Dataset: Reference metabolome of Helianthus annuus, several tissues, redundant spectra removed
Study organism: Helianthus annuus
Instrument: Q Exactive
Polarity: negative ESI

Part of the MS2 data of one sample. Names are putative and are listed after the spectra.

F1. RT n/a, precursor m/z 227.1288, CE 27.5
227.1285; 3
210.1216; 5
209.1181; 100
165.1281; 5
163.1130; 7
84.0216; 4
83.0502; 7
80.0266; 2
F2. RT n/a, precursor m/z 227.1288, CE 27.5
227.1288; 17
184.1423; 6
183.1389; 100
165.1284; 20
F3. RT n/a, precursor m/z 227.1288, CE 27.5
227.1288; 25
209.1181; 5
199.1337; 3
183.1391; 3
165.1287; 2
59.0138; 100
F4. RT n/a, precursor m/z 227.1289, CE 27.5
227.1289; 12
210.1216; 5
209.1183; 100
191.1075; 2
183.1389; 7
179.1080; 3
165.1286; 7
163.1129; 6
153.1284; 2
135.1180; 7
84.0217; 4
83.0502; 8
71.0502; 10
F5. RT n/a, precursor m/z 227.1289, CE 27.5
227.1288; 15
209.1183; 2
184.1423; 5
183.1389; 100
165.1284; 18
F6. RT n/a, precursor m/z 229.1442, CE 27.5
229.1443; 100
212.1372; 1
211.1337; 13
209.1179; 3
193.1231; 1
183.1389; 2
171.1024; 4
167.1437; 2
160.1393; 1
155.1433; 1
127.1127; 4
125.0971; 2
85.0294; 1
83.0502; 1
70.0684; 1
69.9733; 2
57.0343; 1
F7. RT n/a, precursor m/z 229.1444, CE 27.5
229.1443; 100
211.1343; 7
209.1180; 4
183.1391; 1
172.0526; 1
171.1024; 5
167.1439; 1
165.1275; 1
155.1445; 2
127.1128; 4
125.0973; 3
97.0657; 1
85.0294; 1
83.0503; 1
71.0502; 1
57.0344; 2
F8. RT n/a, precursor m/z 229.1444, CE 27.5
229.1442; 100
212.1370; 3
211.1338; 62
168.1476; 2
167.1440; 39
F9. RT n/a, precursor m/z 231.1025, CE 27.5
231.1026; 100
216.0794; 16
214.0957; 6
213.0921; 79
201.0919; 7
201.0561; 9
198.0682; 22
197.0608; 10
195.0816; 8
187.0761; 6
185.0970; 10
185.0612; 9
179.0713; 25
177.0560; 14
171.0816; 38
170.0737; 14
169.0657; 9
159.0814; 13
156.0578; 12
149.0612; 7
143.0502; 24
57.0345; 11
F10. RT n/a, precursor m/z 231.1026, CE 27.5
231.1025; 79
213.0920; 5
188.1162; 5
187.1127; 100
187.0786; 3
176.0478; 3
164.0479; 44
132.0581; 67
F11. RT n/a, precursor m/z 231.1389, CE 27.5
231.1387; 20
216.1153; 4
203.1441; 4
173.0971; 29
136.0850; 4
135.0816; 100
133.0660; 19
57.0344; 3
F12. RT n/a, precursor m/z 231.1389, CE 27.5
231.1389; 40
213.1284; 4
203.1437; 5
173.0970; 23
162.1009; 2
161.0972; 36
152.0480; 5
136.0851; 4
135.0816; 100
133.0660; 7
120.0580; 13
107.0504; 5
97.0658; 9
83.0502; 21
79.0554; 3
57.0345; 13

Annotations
F1 (227.1288): The ion is C12H19O4-.
Annotated peaks: 227.1285 precursor; 209.1181 C12H17O3- (H2O lost); 165.1281 C11H17O- (CH2O3 lost); 163.1130 C11H15O- (CH2O2 + H2O lost); 83.0502 C5H7O-
F2 (227.1288): The ion is C12H19O4-. Likely class: Fatty Acyls.
Annotated peaks: 227.1288 precursor; 183.1389 C11H19O2- (CO2 lost); 165.1284 C11H17O- (CH2O3 lost)
F3 (227.1288): The ion is C12H19O4-.
Annotated peaks: 227.1288 precursor; 209.1181 C12H17O3- (H2O lost); 59.0138 C2H3O2-
F4 (227.1289): The ion is C12H19O4-.
Annotated peaks: 227.1289 precursor; 209.1183 C12H17O3- (H2O lost); 183.1389 C11H19O2- (CO2 lost); 165.1286 C11H17O- (CH2O3 lost); 163.1129 C11H15O- (CH2O2 + H2O lost); 135.1180 C10H15- (C2H4O4 lost); 83.0502 C5H7O-; 71.0502 C4H7O-
F5 (227.1289): The ion is C12H19O4-. Likely class: Fatty Acyls.
Annotated peaks: 227.1288 precursor; 183.1389 C11H19O2- (CO2 lost); 165.1284 C11H17O- (CH2O3 lost)
F6 (229.1442): The ion is C12H21O4-.
Annotated peaks: 229.1443 precursor; 211.1337 C12H19O3- (H2O lost); 193.1231 C12H17O2- (2 H2O lost); 183.1389 C11H19O2- (CH2O2 lost); 171.1024 C9H15O3- (C3H6O lost); 167.1437 C11H19O- (CH2O3 lost); 127.1127 C8H15O-; 125.0971 C8H13O-; 85.0294 C4H5O2-; 83.0502 C5H7O-; 57.0343 C3H5O-
F7 (229.1444): The ion is C12H21O4-.
Annotated peaks: 229.1443 precursor; 211.1343 C12H19O3- (H2O lost); 183.1391 C11H19O2- (CH2O2 lost); 171.1024 C9H15O3- (C3H6O lost); 167.1439 C11H19O- (CH2O3 lost); 155.1445 C10H19O- (C2H2O3 lost); 127.1128 C8H15O-; 125.0973 C8H13O-; 97.0657 C6H9O-; 85.0294 C4H5O2-; 83.0503 C5H7O-; 71.0502 C4H7O-; 57.0344 C3H5O-
F8 (229.1444): The ion is C12H21O4-. Likely class: Fatty Acyls.
Annotated peaks: 229.1442 precursor; 211.1338 C12H19O3- (H2O lost); 167.1440 C11H19O- (CH2O3 lost)
F9 (231.1025): The ion is C14H15O3-.
Annotated peaks: 231.1026 precursor; 216.0794 C13H12O3-•; 213.0921 C14H13O2- (H2O lost); 201.0919 C13H13O2- (CH2O lost); 201.0561 C12H9O3- (C2H6 lost); 197.0608 C13H9O2- (CH6O lost); 195.0816 C14H11O- (2 H2O lost); 187.0761 C12H11O2- (C2H4O lost); 185.0970 C13H13O- (CH2O2 lost); 185.0612 C12H9O2- (C2H6O lost); 179.0713 C10H11O3- (C4H4 lost); 177.0560 C10H9O3- (C4H6 lost); 171.0816 C12H11O- (C2H4O2 lost); 170.0737 C12H10O-•; 169.0657 C12H9O- (C2H6O2 lost); 159.0814 C11H11O- (C3H4O2 lost); 156.0578 C11H8O-•; 149.0612 C9H9O2- (C5H6O lost); 143.0502 C10H7O- (C4H8O2 lost); 57.0345 C3H5O-
F10 (231.1026): The ion is C14H15O3-.
Annotated peaks: 231.1025 precursor; 213.0920 C14H13O2- (H2O lost); 187.1127 C13H15O- (CO2 lost); 164.0479 C9H8O3-•; 132.0581 C9H8O-•
F11 (231.1389): The ion is C15H19O2-. Likely class: Prenol lipids.
Annotated peaks: 231.1387 precursor; 173.0971 C12H13O- (C3H6O lost); 135.0816 C9H11O- (C6H8O lost); 133.0660 C9H9O- (C6H10O lost)
F12 (231.1389): The ion is C15H19O2-.
Annotated peaks: 231.1389 precursor; 173.0970 C12H13O- (C3H6O lost); 161.0972 C11H13O- (C4H6O lost); 135.0816 C9H11O- (C6H8O lost); 133.0660 C9H9O- (C6H10O lost); 120.0580 C8H8O-•; 107.0504 C7H7O-; 97.0658 C6H9O-; 83.0502 C5H7O-; 57.0345 C3H5O-
